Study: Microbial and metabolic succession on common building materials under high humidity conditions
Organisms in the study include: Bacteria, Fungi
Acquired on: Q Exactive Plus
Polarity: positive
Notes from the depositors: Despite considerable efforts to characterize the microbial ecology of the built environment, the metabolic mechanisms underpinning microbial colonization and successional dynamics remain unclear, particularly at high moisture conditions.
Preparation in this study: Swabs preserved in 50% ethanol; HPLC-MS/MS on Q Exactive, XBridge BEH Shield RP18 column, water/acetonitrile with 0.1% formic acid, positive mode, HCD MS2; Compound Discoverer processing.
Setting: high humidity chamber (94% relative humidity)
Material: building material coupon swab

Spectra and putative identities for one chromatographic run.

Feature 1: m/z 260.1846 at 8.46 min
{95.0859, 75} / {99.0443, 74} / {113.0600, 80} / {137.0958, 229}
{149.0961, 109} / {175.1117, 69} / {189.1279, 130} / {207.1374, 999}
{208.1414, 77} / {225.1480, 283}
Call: C13H26NO4+; most likely C13H22O4 as [M+NH4]+. No structure assigned. (p = 0.97).
Assigned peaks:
  m/z 95.0859 C7H11+
  m/z 99.0443 C5H7O2+
  m/z 113.0600 C6H9O2+
  m/z 137.0958 C9H13O+
  m/z 149.0961 C10H13O+
  m/z 175.1117 C12H15O+
  m/z 189.1279 C13H17O+
  m/z 207.1374 C13H19O2+
  m/z 225.1480 C13H21O3+

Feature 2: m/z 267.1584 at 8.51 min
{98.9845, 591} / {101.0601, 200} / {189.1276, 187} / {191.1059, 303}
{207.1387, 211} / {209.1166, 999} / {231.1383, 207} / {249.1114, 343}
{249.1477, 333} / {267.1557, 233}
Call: The ion is C15H23O4+. (p = 0.98).
Assigned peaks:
  m/z 101.0601 C5H9O2+
  m/z 189.1276 C13H17O+
  m/z 191.1059 C12H15O2+
  m/z 207.1387 C13H19O2+
  m/z 209.1166 C12H17O3+
  m/z 231.1383 C15H19O2+
  m/z 249.1477 C15H21O3+

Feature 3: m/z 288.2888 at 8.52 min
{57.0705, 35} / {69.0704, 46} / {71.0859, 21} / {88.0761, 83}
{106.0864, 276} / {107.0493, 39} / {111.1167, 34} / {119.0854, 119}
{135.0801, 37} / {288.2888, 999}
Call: The ion is C17H38NO2+. (p = 0.95).
Assigned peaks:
  m/z 57.0705 C4H9+
  m/z 69.0704 C5H9+
  m/z 71.0859 C5H11+
  m/z 88.0761 C4H10NO+
  m/z 106.0864 C4H12NO2+
  m/z 111.1167 C8H15+
  m/z 288.2888 C17H38NO2+ (precursor)

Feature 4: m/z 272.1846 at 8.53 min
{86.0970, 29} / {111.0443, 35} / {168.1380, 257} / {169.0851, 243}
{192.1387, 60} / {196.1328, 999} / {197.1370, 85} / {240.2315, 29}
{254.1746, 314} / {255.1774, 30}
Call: C14H26NO4+; most likely C14H25NO4 as [M+H]+. No structure assigned. (p = 0.74).
Assigned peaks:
  m/z 168.1380 C10H18NO+
  m/z 169.0851 C9H13O3+
  m/z 192.1387 C12H18NO+
  m/z 196.1328 C11H18NO2+
  m/z 254.1746 C14H24NO3+

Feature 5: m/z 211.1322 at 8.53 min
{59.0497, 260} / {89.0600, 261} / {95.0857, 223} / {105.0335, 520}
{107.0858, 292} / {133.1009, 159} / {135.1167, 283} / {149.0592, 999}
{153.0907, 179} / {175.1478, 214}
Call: The ion is C12H19O3+. (p = 1.00).
Assigned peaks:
  m/z 59.0497 C3H7O+
  m/z 95.0857 C7H11+
  m/z 105.0335 C7H5O+
  m/z 107.0858 C8H11+
  m/z 133.1009 C10H13+
  m/z 135.1167 C10H15+
  m/z 149.0592 C9H9O2+
  m/z 153.0907 C9H13O2+

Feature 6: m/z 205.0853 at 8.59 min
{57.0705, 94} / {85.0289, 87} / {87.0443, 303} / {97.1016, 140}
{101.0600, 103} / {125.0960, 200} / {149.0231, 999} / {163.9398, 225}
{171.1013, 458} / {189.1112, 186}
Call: The ion is C12H13O3+. (p = 0.99).
Assigned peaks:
  m/z 57.0705 C4H9+
  m/z 85.0289 C4H5O2+
  m/z 87.0443 C4H7O2+
  m/z 101.0600 C5H9O2+
  m/z 149.0231 C8H5O3+
Ranked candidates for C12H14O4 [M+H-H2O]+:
  Monobutyl phthalate, CCCCOC(=O)c1ccccc1C(=O)O (23%)
  something else (77%)

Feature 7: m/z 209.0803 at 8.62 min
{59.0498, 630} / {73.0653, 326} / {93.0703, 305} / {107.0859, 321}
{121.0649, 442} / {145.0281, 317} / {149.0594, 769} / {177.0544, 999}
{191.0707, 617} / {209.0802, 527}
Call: The ion is C11H13O4+. (p = 1.00).
Assigned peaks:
  m/z 59.0498 C3H7O+
  m/z 73.0653 C4H9O+
  m/z 93.0703 C7H9+
  m/z 107.0859 C8H11+
  m/z 121.0649 C8H9O+
  m/z 145.0281 C9H5O2+
  m/z 149.0594 C9H9O2+
  m/z 177.0544 C10H9O3+
  m/z 191.0707 C11H11O3+
  m/z 209.0802 C11H13O4+ (precursor)

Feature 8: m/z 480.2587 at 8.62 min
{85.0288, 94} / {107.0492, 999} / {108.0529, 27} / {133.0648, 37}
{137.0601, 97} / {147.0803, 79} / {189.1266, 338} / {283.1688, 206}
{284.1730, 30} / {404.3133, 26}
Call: Level 2: 2-[1,7-bis(4-hydroxyphenyl)heptan-3-yloxy]-6-(hydroxymethyl)oxane-3,4,5-triol | C25H34O8 | [M+NH4]+ | OCC1OC(OC(CCCCc2ccc(O)cc2)CCc2ccc(O)cc2)C(O)C(O)C1O Regioisomers cannot be ruled out by MS2.
Assigned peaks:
  m/z 85.0288 C4H5O2+
  m/z 107.0492 C7H7O+
  m/z 133.0648 C9H9O+
  m/z 147.0803 C10H11O+
  m/z 189.1266 C13H17O+
  m/z 283.1688 C19H23O2+

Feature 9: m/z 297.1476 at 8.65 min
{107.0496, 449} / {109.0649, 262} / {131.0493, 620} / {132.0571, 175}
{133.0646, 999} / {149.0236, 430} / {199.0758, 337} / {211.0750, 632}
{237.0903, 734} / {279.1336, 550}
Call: The ion is C19H21O3+. (p = 1.00).
Assigned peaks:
  m/z 107.0496 C7H7O+
  m/z 109.0649 C7H9O+
  m/z 131.0493 C9H7O+
  m/z 132.0571 C9H8O+•
  m/z 133.0646 C9H9O+
  m/z 149.0236 C8H5O3+
  m/z 199.0758 C13H11O2+
  m/z 211.0750 C14H11O2+
  m/z 237.0903 C16H13O2+

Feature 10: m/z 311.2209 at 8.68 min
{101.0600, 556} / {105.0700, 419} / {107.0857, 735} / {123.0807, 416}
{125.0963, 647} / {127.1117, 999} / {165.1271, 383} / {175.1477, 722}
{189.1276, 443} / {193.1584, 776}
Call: The ion is C18H31O4+. (p = 1.00).
Assigned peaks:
  m/z 101.0600 C5H9O2+
  m/z 105.0700 C8H9+
  m/z 107.0857 C8H11+
  m/z 123.0807 C8H11O+
  m/z 125.0963 C8H13O+
  m/z 127.1117 C8H15O+
  m/z 165.1271 C11H17O+
  m/z 175.1477 C13H19+
  m/z 193.1584 C13H21O+

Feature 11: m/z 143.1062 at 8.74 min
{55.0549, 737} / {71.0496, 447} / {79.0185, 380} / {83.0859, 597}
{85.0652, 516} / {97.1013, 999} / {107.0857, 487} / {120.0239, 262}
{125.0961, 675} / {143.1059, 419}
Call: C8H15O2+; most likely C8H14O2 as [M+H]+. No structure assigned. (p = 0.95).
Assigned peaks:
  m/z 55.0549 C4H7+
  m/z 71.0496 C4H7O+
  m/z 83.0859 C6H11+
  m/z 85.0652 C5H9O+
  m/z 97.1013 C7H13+
  m/z 107.0857 C8H11+
  m/z 125.0961 C8H13O+
  m/z 143.1059 C8H15O2+ (precursor)
Ranked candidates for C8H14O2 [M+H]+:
  CCCC1CCCC(=O)O1 (14%)
  Cyclohexyl acetate, CC(=O)OC1CCCCC1 (7%)
  hex-2-enyl acetate, CCCC=CCOC(C)=O (3%)
  something else (76%)

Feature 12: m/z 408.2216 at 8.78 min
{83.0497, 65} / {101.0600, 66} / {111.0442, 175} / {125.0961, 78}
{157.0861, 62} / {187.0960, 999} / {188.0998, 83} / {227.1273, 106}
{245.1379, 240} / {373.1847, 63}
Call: C18H34NO9+; most likely C18H30O9 as [M+NH4]+. No structure assigned. Likely class: Carboxylic acids and derivatives. (p = 0.95).
Assigned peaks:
  m/z 83.0497 C5H7O+
  m/z 101.0600 C5H9O2+
  m/z 111.0442 C6H7O2+
  m/z 125.0961 C8H13O+
  m/z 157.0861 C8H13O3+
  m/z 187.0960 C9H15O4+
  m/z 227.1273 C12H19O4+
  m/z 245.1379 C12H21O5+
  m/z 373.1847 C18H29O8+

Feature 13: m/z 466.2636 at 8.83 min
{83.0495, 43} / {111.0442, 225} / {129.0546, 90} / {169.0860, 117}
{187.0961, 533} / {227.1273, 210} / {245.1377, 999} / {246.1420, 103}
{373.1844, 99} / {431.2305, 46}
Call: C21H40NO10+; most likely C21H36O10 as [M+NH4]+. No structure assigned. (p = 0.95).
Assigned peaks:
  m/z 83.0495 C5H7O+
  m/z 111.0442 C6H7O2+
  m/z 129.0546 C6H9O3+
  m/z 169.0860 C9H13O3+
  m/z 187.0961 C9H15O4+
  m/z 227.1273 C12H19O4+
  m/z 245.1377 C12H21O5+
  m/z 373.1844 C18H29O8+
  m/z 431.2305 C21H35O9+
Ranked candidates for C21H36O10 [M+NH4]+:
  CC(O)COC(=O)CCCCC(=O)OCC(C)OC(=O)CCCCC(=O)OCC(C)O (in silico) (6%)
  CC(COC(=O)CCCCC(=O)O)OCC(C)OCC(C)OC(=O)CCCCC(=O)O (4%)
  something else (90%)

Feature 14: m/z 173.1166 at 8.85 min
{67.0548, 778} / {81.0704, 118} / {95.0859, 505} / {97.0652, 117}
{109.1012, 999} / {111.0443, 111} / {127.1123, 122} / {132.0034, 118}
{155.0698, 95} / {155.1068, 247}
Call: The ion is C9H17O3+. (p = 1.00).
Assigned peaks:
  m/z 67.0548 C5H7+
  m/z 81.0704 C6H9+
  m/z 95.0859 C7H11+
  m/z 97.0652 C6H9O+
  m/z 109.1012 C8H13+
  m/z 111.0443 C6H7O2+
  m/z 127.1123 C8H15O+
  m/z 155.1068 C9H15O2+

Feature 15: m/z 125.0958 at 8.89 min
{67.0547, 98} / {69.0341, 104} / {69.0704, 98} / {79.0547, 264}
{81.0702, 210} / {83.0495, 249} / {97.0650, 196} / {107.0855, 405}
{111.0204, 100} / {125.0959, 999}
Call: The ion is C8H13O+. (p = 1.00).
Assigned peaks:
  m/z 67.0547 C5H7+
  m/z 69.0341 C4H5O+
  m/z 69.0704 C5H9+
  m/z 79.0547 C6H7+
  m/z 81.0702 C6H9+
  m/z 83.0495 C5H7O+
  m/z 97.0650 C6H9O+
  m/z 107.0855 C8H11+
  m/z 125.0959 C8H13O+ (precursor)

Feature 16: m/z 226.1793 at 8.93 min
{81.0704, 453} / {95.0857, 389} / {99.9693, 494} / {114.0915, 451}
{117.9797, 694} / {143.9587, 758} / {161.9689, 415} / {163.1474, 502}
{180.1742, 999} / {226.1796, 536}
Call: The ion is C13H24NO2+. (p = 0.93).
Assigned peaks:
  m/z 81.0704 C6H9+
  m/z 95.0857 C7H11+
  m/z 114.0915 C6H12NO+
  m/z 163.1474 C12H19+
  m/z 180.1742 C12H22N+
  m/z 226.1796 C13H24NO2+ (precursor)

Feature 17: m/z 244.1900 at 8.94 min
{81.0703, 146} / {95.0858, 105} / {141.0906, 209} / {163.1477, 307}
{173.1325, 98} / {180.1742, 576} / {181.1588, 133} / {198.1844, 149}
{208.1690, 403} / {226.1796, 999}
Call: C13H26NO3+; most likely C13H25NO3 as [M+H]+. No structure assigned. Likely class: Fatty Acyls. (p = 0.97).
Assigned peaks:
  m/z 81.0703 C6H9+
  m/z 95.0858 C7H11+
  m/z 141.0906 C8H13O2+
  m/z 163.1477 C12H19+
  m/z 173.1325 C13H17+
  m/z 180.1742 C12H22N+
  m/z 181.1588 C12H21O+
  m/z 198.1844 C12H24NO+
  m/z 208.1690 C13H22NO+
  m/z 226.1796 C13H24NO2+
Ranked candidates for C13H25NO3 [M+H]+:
  13-amino-13-oxotridecanoic acid, NC(=O)CCCCCCCCCCCC(=O)O (in silico) (21%)
  something else (79%)

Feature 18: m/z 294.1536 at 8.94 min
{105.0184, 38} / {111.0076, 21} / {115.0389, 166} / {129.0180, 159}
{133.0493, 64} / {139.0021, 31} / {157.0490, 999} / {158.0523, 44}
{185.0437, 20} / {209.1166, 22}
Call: [M+NH4]+, C12H20O7, CCOC(=O)CC(O)(CC(=O)OCC)C(=O)OCC, Triethyl citrate [level 2].
Assigned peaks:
  m/z 105.0184 C3H5O4+
  m/z 111.0076 C5H3O3+
  m/z 115.0389 C5H7O3+
  m/z 129.0180 C5H5O4+
  m/z 133.0493 C5H9O4+
  m/z 157.0490 C7H9O4+

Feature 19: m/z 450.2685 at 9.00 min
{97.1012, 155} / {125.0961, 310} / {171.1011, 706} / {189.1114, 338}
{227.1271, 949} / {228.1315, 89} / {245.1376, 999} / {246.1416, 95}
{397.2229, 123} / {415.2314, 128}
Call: Tentative composition C21H40NO9+.
Assigned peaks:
  m/z 97.1012 C7H13+
  m/z 125.0961 C8H13O+
  m/z 171.1011 C9H15O3+
  m/z 189.1114 C9H17O4+
  m/z 227.1271 C12H19O4+
  m/z 245.1376 C12H21O5+
  m/z 397.2229 C21H33O7+
  m/z 415.2314 C21H35O8+

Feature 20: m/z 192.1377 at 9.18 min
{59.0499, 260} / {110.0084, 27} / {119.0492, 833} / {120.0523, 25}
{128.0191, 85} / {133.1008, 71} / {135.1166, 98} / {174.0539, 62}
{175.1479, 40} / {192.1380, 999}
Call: The ion is C12H18NO+. Likely class: Benzene and substituted derivatives. (p = 1.00).
Assigned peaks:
  m/z 59.0499 C3H7O+
  m/z 119.0492 C8H7O+
  m/z 133.1008 C10H13+
  m/z 135.1166 C10H15+
  m/z 192.1380 C12H18NO+ (precursor)

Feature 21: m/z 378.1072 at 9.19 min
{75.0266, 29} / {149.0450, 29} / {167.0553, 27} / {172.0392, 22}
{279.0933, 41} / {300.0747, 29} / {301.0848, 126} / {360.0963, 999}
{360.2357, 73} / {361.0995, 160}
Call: C20H16N3O5+; most likely C20H15N3O5 as [M+H]+. No structure assigned. (p = 0.93).
Assigned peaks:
  m/z 360.0963 C20H14N3O4+

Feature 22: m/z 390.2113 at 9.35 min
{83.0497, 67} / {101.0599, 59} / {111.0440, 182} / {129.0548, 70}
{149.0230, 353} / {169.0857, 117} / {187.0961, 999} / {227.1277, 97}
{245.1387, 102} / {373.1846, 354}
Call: The ion is C18H32NO8+. (p = 0.97).
Assigned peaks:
  m/z 83.0497 C5H7O+
  m/z 101.0599 C5H9O2+
  m/z 111.0440 C6H7O2+
  m/z 129.0548 C6H9O3+
  m/z 149.0230 C8H5O3+
  m/z 169.0857 C9H13O3+
  m/z 187.0961 C9H15O4+
  m/z 227.1277 C12H19O4+
  m/z 245.1387 C12H21O5+
  m/z 373.1846 C18H29O8+

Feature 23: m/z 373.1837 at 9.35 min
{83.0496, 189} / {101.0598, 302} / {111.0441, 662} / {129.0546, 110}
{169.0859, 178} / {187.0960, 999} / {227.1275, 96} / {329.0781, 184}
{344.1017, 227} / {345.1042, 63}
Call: The ion is C18H29O8+. Another ion of the same compound would help confirm this. (p = 0.94).
Assigned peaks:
  m/z 83.0496 C5H7O+
  m/z 101.0598 C5H9O2+
  m/z 111.0441 C6H7O2+
  m/z 129.0546 C6H9O3+
  m/z 169.0859 C9H13O3+
  m/z 187.0960 C9H15O4+
  m/z 227.1275 C12H19O4+

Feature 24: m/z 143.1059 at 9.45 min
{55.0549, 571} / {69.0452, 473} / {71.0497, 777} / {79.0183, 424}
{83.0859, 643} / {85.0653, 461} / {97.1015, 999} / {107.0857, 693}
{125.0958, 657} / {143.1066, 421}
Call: C8H15O2+; most likely C8H14O2 as [M+H]+. No structure assigned. (p = 0.85).
Assigned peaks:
  m/z 55.0549 C4H7+
  m/z 71.0497 C4H7O+
  m/z 83.0859 C6H11+
  m/z 85.0653 C5H9O+
  m/z 97.1015 C7H13+
  m/z 107.0857 C8H11+
  m/z 125.0958 C8H13O+
  m/z 143.1066 C8H15O2+ (precursor)

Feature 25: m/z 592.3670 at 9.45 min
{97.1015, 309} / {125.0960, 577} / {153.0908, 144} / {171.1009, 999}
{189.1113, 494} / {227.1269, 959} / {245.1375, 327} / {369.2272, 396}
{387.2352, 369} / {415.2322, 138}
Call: C29H54NO11+; most likely C29H50O11 as [M+NH4]+. No structure assigned. (p = 0.97).
Assigned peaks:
  m/z 97.1015 C7H13+
  m/z 125.0960 C8H13O+
  m/z 153.0908 C9H13O2+
  m/z 171.1009 C9H15O3+
  m/z 189.1113 C9H17O4+
  m/z 227.1269 C12H19O4+
  m/z 245.1375 C12H21O5+
  m/z 369.2272 C20H33O6+
  m/z 387.2352 C20H35O7+
  m/z 415.2322 C21H35O8+

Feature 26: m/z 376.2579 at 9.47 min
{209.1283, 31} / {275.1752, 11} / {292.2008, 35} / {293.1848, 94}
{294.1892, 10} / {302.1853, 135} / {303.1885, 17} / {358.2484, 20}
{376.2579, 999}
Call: The ion is C21H34N3O3+. Likely class: Benzene and substituted derivatives. (p = 0.93).
Assigned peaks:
  m/z 209.1283 C11H17N2O2+
  m/z 275.1752 C16H23N2O2+
  m/z 292.2008 C16H26N3O2+
  m/z 293.1848 C16H25N2O3+
  m/z 302.1853 C17H24N3O2+
  m/z 358.2484 C21H32N3O2+
  m/z 376.2579 C21H34N3O3+ (precursor)

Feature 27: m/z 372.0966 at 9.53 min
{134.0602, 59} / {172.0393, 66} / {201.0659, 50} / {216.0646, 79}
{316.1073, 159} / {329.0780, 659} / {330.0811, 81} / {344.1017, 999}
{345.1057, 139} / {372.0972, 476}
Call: C21H14N3O4+; most likely C21H13N3O4 as [M+H]+. No structure assigned. (p = 0.96).
Assigned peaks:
  m/z 172.0393 C10H6NO2+
  m/z 201.0659 C11H9N2O2+
  m/z 316.1073 C19H14N3O2+
  m/z 329.0780 C19H11N3O3+•
  m/z 344.1017 C20H14N3O3+
  m/z 372.0972 C21H14N3O4+ (precursor)
Ranked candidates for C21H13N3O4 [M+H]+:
  CN1C(=O)C2(c3ccccc31)c1c(c3ccccc3oc1=O)OC(=N)C2C#N (9%)
  Cc1cccc2c1NC(=O)C21C(C#N)=C(N)Oc2c1c(=O)oc1ccccc21 (7%)
  something else (84%)

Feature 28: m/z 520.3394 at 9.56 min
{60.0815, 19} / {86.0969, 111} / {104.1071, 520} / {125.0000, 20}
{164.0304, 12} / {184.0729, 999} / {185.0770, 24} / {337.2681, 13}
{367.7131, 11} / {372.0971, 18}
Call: Fragments are those of a lysophosphatidylcholine. Mass fits LPC 18:2, C26H50NO7P, as [M+H]+.
Assigned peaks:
  m/z 86.0969 C5H12N+
  m/z 104.1071 C5H14NO+
  m/z 184.0729 C5H15NO4P+

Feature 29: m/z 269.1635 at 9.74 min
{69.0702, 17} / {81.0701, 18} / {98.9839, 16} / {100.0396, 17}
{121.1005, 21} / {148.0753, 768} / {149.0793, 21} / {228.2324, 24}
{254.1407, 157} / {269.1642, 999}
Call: Michler`s ketone, CN(C)c1ccc(C(=O)c2ccc(N(C)C)cc2)cc1; C17H20N2O, [M+H]+. No standard was run. Likely class: Benzene and substituted derivatives. (p = 0.96).
Assigned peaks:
  m/z 148.0753 C9H10NO+ (piece *C(=O)c1ccc(N(C)C)cc1)
  m/z 254.1407 C16H18N2O+•
  m/z 269.1642 C17H21N2O+ (precursor)
Ranked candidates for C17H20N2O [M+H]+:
  Michler`s ketone, CN(C)c1ccc(C(=O)c2ccc(N(C)C)cc2)cc1 (96%)
  something else (4%)

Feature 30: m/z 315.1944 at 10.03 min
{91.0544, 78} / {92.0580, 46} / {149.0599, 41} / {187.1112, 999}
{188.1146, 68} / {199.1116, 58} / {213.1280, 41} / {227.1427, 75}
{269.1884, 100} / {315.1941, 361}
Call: [M+H]+ of 1,4a-dimethyl-9-oxo-7-propan-2-yl-3,4,10,10a-tetrahydro-2H-phenanthrene-1-carboxylic acid (C20H26O3); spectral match. CC(C)c1ccc2c(c1)C(=O)CC1C(C)(C(=O)O)CCCC21C A positional isomer or stereoisomer could give the same spectrum. Class: Prenol lipids.
Assigned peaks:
  m/z 187.1112 C13H15O+
  m/z 199.1116 C14H15O+
  m/z 213.1280 C15H17O+
  m/z 227.1427 C16H19O+
  m/z 269.1884 C19H25O+
  m/z 315.1941 C20H27O3+ (precursor)

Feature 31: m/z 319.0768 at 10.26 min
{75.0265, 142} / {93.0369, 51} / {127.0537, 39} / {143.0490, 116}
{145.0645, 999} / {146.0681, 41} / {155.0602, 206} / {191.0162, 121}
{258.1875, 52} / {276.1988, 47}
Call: C20H15O2S+; most likely C20H14O2S as [M+H]+. No structure assigned. (p = 0.92).
Assigned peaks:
  m/z 143.0490 C10H7O+
  m/z 145.0645 C10H9O+
  m/z 191.0162 C10H7O2S+
Ranked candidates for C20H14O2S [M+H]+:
  2-naphthalen-2-ylsulfonylnaphthalene, O=S(=O)(c1ccc2ccccc2c1)c1ccc2ccccc2c1 (18%)
  1-naphthalen-1-ylsulfonylnaphthalene, O=S(=O)(c1cccc2ccccc12)c1cccc2ccccc12 (15%)
  2-naphthalen-1-ylsulfonylnaphthalene, O=S(=O)(c1ccc2ccccc2c1)c1cccc2ccccc12 (10%)
  something else (57%)

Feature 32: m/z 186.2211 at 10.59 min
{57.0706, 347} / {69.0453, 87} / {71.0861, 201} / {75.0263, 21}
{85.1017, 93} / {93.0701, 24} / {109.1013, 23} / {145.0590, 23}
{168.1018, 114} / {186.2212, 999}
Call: The ion is C12H28N+. Likely class: Organonitrogen compounds. (p = 1.00).
Assigned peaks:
  m/z 57.0706 C4H9+
  m/z 71.0861 C5H11+
  m/z 85.1017 C6H13+
  m/z 186.2212 C12H28N+ (precursor)

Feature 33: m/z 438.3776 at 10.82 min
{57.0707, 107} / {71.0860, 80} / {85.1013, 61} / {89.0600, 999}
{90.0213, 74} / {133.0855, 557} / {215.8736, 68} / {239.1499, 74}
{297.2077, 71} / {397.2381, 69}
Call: C23H52NO6+; most likely C23H48O6 as [M+NH4]+. No structure assigned. Likely class: Organooxygen compounds. (p = 0.95).
Assigned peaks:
  m/z 57.0707 C4H9+
  m/z 71.0860 C5H11+
  m/z 85.1013 C6H13+
  m/z 239.1499 C10H23O6+
Ranked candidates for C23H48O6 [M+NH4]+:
  2-[2-[2-[2-(2-tridecoxyethoxy)ethoxy]ethoxy]ethoxy]ethanol, CCCCCCCCCCCCCOCCOCCOCCOCCOCCO (28%)
  something else (72%)

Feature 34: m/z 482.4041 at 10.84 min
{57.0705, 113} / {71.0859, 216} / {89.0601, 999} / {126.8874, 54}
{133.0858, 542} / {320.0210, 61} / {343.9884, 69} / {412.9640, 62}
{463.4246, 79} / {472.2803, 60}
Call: C25H56NO7+; most likely C25H52O7 as [M+NH4]+. No structure assigned. (p = 0.94).
Assigned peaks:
  m/z 57.0705 C4H9+
  m/z 71.0859 C5H11+
Ranked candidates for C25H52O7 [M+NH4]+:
  CCCCCCCCCCCCCOCCOCCOCCOCCOCCOCCO (51%)
  CC(C)CCCCCCCCCCOCCOCCOCCOCCOCCOCCO (4%)
  something else (45%)

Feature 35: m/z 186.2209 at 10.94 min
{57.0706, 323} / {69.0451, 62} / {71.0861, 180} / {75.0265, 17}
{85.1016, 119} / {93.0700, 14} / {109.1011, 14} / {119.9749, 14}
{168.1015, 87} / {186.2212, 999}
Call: The ion is C12H28N+. Likely class: Organonitrogen compounds. (p = 1.00).
Assigned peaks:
  m/z 57.0706 C4H9+
  m/z 71.0861 C5H11+
  m/z 85.1016 C6H13+
  m/z 186.2212 C12H28N+ (precursor)

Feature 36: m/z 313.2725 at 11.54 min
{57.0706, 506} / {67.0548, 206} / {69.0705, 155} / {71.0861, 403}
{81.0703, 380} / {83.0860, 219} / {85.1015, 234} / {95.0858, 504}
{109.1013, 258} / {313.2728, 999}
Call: The ion is C19H37O3+. Likely class: Glycerolipids. (p = 1.00).
Assigned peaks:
  m/z 57.0706 C4H9+
  m/z 67.0548 C5H7+
  m/z 69.0705 C5H9+
  m/z 71.0861 C5H11+
  m/z 81.0703 C6H9+
  m/z 83.0860 C6H11+
  m/z 85.1015 C6H13+
  m/z 95.0858 C7H11+
  m/z 109.1013 C8H13+
  m/z 313.2728 C19H37O3+ (precursor)

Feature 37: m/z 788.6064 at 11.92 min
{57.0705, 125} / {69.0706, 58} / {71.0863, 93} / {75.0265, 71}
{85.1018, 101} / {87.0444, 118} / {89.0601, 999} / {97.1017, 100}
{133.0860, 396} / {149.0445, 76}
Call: C40H86NO13+; most likely C40H82O13 as [M+NH4]+. No structure assigned. (p = 0.96).
Assigned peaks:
  m/z 57.0705 C4H9+
  m/z 69.0706 C5H9+
  m/z 71.0863 C5H11+
  m/z 85.1018 C6H13+
  m/z 87.0444 C4H7O2+
  m/z 89.0601 C4H9O2+
  m/z 97.1017 C7H13+
  m/z 133.0860 C6H13O3+
  m/z 149.0445 C5H9O5+
Ranked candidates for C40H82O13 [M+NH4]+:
  CCCCCCCCCCCCCCCCOCCOCCOCCOCCOCCOCCOCCOCCOCCOCCOCCOCCO (48%)
  CCCCCCCCCCCCC(CC)COCCOCCOCCOCCOCCOCCOCCOCCOCCOCCOCCOCCO (3%)
  something else (49%)

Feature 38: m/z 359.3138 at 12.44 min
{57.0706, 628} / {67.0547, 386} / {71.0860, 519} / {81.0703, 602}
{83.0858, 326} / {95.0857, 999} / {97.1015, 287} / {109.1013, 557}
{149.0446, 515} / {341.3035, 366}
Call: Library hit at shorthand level: MG 18:0 | C21H42O4 | [M+H]+. The spectrum gives chain length, not branching or attachment site.
Assigned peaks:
  m/z 57.0706 C4H9+
  m/z 67.0547 C5H7+
  m/z 71.0860 C5H11+
  m/z 81.0703 C6H9+
  m/z 83.0858 C6H11+
  m/z 95.0857 C7H11+
  m/z 97.1015 C7H13+
  m/z 109.1013 C8H13+
  m/z 341.3035 C21H41O3+
